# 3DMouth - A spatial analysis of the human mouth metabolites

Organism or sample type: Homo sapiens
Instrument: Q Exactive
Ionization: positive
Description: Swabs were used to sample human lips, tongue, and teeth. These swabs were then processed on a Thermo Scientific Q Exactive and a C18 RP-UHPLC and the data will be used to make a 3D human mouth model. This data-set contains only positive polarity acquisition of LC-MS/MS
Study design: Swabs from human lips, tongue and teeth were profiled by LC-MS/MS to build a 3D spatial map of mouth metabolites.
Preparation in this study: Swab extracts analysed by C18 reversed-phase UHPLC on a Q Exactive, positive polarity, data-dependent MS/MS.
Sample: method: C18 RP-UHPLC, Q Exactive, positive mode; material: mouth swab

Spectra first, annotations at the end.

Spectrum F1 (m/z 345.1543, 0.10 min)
155.0702[100],173.0807[73],345.1553[42] = C16H25O8+ (precursor),217.1071[38] = C10H17O5+,111.0455[23] = C6H7O2+,156.0754[10],83.0502[7] = C5H7O+,129.0924[7] = C7H13O2+,129.0559[5] = C6H9O3+,101.0609[5] = C5H9O2+,83.0868[4] = C6H11+,88.0623[4],111.0384[4],105.1401[4],103.8471[4]
Spectrum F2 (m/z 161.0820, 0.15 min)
161.0821[100] = C8H9N4+ (precursor),120.0558[83] = C6H6N3+ (C2H3N lost),93.0452[57] = C5H5N2+ (C3H4N2 lost),121.0642[25],96.0448[21],119.0606[20] = C7H7N2+ (CH2N2 lost),134.0712[18] = C7H8N3+ (HCN lost),95.0608[17] = C5H7N2+ (C3H2N2 lost),79.0297[11] = C4H3N2+ (C4H6N2 lost),92.0500[9] = C6H6N+ (C2H3N3 lost),111.0556[8],107.0605[6] = C6H7N2+ (C2H2N2 lost),108.0559[6] = C5H6N3+ (C3H3N lost),136.0507[4],144.0560[3],94.0477[3],80.0499[3],105.0450[3],110.0605[3],94.0404[3],94.0538[2],146.0590[2]
Spectrum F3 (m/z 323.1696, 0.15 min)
217.1069[100] = C10H17O5+,173.0807[56],155.0702[48],111.0443[25] = C6H7O2+,218.1103[15],129.0563[10] = C6H9O3+,199.0964[9],174.0842[6],101.0612[5] = C5H9O2+,89.0603[5] = C4H9O2+,261.1374[5],156.0757[4],217.0780[3],83.0504[3]
Spectrum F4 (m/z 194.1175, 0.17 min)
194.1174[100] = C11H16NO2+ (precursor),135.0441[53] = C8H7O2+ (C3H9N lost),89.0603[10],188.9244[10],170.9729[9],149.9615[6],172.9775[6],142.9781[5],126.9722[4],136.0491[4],107.0505[3] = C7H7O+ (C4H9NO lost),141.9719[3],167.9741[3],125.9662[3],133.0876[3],131.9527[3],119.9523[2],183.9141[2],102.9497[2],144.9840[2],169.9340[2],109.9595[2]
Spectrum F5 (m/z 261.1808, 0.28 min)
114.0916[100] = C6H12NO+,261.1806[76] = C12H25N2O4+ (precursor),158.1175[43] = C8H16NO2+,115.0949[8],112.0759[6] = C6H10NO+,100.0760[5] = C5H10NO+,159.1211[4],98.9846[4],155.0701[4],199.9898[3],174.1124[2],85.0289[2],214.9627[2]
Spectrum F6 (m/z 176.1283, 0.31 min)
100.0760[100] = C5H10NO+ (C3H8O2 lost),115.0995[77],172.9521[76],114.0915[56] = C6H12NO+ (C2H6O2 lost),176.1283[28] = C8H18NO3+ (precursor),154.9414[15],116.0707[7] = C5H10NO2+ (C3H8O lost),101.0792[6],119.0492[6],116.1027[5],136.9309[4],130.0974[3],158.0923[2],149.0119[2],159.0763[2],84.0448[2]
Spectrum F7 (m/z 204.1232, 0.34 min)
85.0289[100] = C4H5O2+,204.1230[43] = C9H18NO4+ (precursor),116.1072[20] = C6H14NO+ (C3H4O3 lost),145.0495[16] = C6H9O4+ (C3H9N lost),199.9898[14],130.1590[9],181.9786[6],86.0322[5],102.0375[4],144.1019[4] = C7H14NO2+ (C2H4O2 lost),102.0553[3]
Spectrum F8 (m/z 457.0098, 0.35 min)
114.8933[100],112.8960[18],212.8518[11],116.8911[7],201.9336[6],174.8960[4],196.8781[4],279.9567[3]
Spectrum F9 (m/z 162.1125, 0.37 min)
162.1123[100] = C7H16NO3+ (precursor),103.0393[25] = C4H7O3+ (C3H9N lost),98.0604[17] = C5H8NO+ (C2H8O2 lost),116.0708[13] = C5H10NO2+ (C2H6O lost),85.0289[12] = C4H5O2+ (C3H11NO lost),156.9746[8],84.0449[8] = C4H6NO+ (C3H10O2 lost),102.0916[7] = C5H12NO+ (C2H4O2 lost),144.0654[5],119.0605[4],120.9662[4],130.0499[3],116.1071[2] = C6H14NO+ (CH2O2 lost),100.0760[2] = C5H10NO+ (C2H6O2 lost),147.0552[2],118.1228[2] = C6H16NO+ (CO2 lost),104.0425[1],157.9752[1],84.0813[1] = C5H10N+ (C2H6O3 lost),99.0636[1],158.9718[1],118.0863[1] = C5H12NO2+ (C2H4O lost)
Spectrum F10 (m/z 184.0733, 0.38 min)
184.0732[100] = C5H15NO4P+ (precursor),86.0969[46] = C5H12N+ (H3PO4 lost),124.9999[34] = C2H6O4P+ (C3H9N lost),113.9639[12],131.9742[7],165.0657[6],137.0791[5],117.9801[5],161.0092[4],98.9845[3] = H4O4P+ (C5H11N lost),156.9745[3],87.1002[3],116.9724[3],157.0974[2],174.9847[2],162.9633[2],166.0574[2],132.9780[2],104.1075[2],124.0475[2],140.0705[2],137.9710[1]
Spectrum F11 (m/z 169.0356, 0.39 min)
169.0355[100] = C5H5N4O3+ (precursor),141.0406[28] = C4H5N4O2+ (CO lost),126.0299[10] = C4H4N3O2+ (HNCO lost),152.0090[8],98.0353[3] = C3H4N3O+ (C2HNO2 lost),144.9974[2],146.9937[2],142.0451[1],124.0871[1],130.9819[1],119.0016[1],165.0067[1],100.9913[1],144.0402[1],99.0192[1] = C3H3N2O2+ (C2H2N2O lost),96.0196[1] = C3H2N3O+ (C2H3NO2 lost),109.0764[1],116.9663[1]
Spectrum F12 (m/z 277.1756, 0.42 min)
277.1755[100] = C12H25N2O5+ (precursor),174.1124[62] = C8H16NO3+,100.0761[43] = C5H10NO+,130.0863[42] = C6H12NO2+,112.0759[12] = C6H10NO+,175.1158[6],98.9846[6],114.0915[5] = C6H12NO+,85.0290[3] = C4H5O2+,128.0710[3] = C6H10NO2+,149.0233[2] = C8H5O3+,159.0891[2],131.0900[2],101.0790[2],102.0919[2],84.0813[2],87.0447[2],86.0605[2],173.0805[2],84.0448[2],132.1019[1]

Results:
F1 (345.1543): Ion formula C16H25O8+; adduct and structure open. Confidence 0.92.
F2 (161.0820): Ion formula C8H9N4+; adduct and structure open. Confidence 1.00.
F3 (323.1696): Ion formula C14H27O8+; adduct and structure open. Likely class: Fatty Acyls. Confidence 0.98.
F4 (194.1175): Ion formula C11H16NO2+; adduct and structure open. Confidence 0.90.
F5 (261.1808): Ion C12H25N2O4+, likely [M+H]+ of C12H24N2O4; structure open.
Possible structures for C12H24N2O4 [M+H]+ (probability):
[O-][N+]1(CCOCCN2CCOCC2)CCOCC1 (in silico) 0.12
none of these 0.88
F6 (176.1283): Ion formula C8H18NO3+; adduct and structure open.
F7 (204.1232): Ion formula C9H18NO4+; adduct and structure open.
Possible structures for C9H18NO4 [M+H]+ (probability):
Acetylcarnitine, CC(=O)OC(CC(=O)O)C[N+](C)(C)C 0.30
none of these 0.70
F8 (457.0098): Unknown.
F9 (162.1125): Ion formula C7H16NO3+; adduct and structure open. Confidence 1.00.
F10 (184.0733): Ion formula C5H15NO4P+; adduct and structure open. Likely class: Organic phosphoric acids and derivatives. Confidence 1.00.
F11 (169.0356): C5H4N4O3, seen as [M+H]+. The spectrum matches Uric acid, O=c1[nH]c(=O)c2[nH]c(=O)[nH]c2[nH]1 (MSI level 2). Belongs to Organoheterocyclic compounds > Imidazopyrimidines.
F12 (277.1756): Ion C12H25N2O5+, likely [M+H]+ of C12H24N2O5; structure open. Likely class: Oxazinanes. Confidence 0.92.
Possible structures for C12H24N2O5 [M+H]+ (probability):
[O-][N+]1(CCOCC[N+]2([O-])CCOCC2)CCOCC1 (in silico) 0.15
4-[2-(2-morpholin-4-yloxyethoxy)ethoxy]morpholine, C(CON1CCOCC1)OCCON1CCOCC1 0.04
none of these 0.81
